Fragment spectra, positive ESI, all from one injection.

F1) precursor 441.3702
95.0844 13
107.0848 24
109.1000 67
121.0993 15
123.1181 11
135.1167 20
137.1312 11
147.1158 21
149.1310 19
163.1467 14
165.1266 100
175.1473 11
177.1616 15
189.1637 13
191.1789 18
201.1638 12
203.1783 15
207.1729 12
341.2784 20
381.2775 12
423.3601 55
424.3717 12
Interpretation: Composition C30H49O2+; not identified further. It comes off at 540 s.
Peak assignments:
95.0844 C7H11+
107.0848 C8H11+
109.1000 C8H13+
123.1181 C9H15+
135.1167 C10H15+
137.1312 C10H17+
147.1158 C11H15+
163.1467 C12H19+
165.1266 C11H17O+
175.1473 C13H19+
177.1616 C13H21+
189.1637 C14H21+
191.1789 C14H23+
201.1638 C15H21+
203.1783 C15H23+
207.1729 C14H23O+
423.3601 C30H47O+

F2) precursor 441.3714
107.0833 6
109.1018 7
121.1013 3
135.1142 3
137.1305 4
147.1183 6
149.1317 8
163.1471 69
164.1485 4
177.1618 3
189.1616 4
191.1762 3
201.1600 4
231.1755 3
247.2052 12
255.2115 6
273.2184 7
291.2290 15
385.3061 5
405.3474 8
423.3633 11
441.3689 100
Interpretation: Best ion formula, uncertain: C30H49O2+. It comes off at 594 s.
Peak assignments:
109.1018 C8H13+
137.1305 C10H17+
147.1183 C11H15+
163.1471 C12H19+
177.1618 C13H21+
189.1616 C14H21+
231.1755 C16H23O+
247.2052 C17H27O+
255.2115 C19H27+
273.2184 C19H29O+
291.2290 C19H31O2+
385.3061 C26H41O2+
405.3474 C30H45+
423.3633 C30H47O+
441.3689 precursor

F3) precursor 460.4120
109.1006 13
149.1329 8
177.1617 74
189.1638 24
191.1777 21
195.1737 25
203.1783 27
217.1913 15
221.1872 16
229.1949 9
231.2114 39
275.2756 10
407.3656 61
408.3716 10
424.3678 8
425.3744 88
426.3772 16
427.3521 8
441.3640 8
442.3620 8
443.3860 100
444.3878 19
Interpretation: Composition C30H54NO2+; not identified further. It comes off at 807 s.
Peak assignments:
109.1006 C8H13+
177.1617 C13H21+
189.1638 C14H21+
191.1777 C14H23+
195.1737 C13H23O+
203.1783 C15H23+
221.1872 C15H25O+
229.1949 C17H25+
231.2114 C17H27+
275.2756 C20H35+
407.3656 C30H47+
425.3744 C30H49O+
443.3860 C30H51O2+

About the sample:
Sample origin: Euphorbia milii
Mass spectrometer: Maxis II q-TOF
Preparation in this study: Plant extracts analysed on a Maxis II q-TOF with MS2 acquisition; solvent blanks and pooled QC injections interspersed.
Data set: Various plant parts
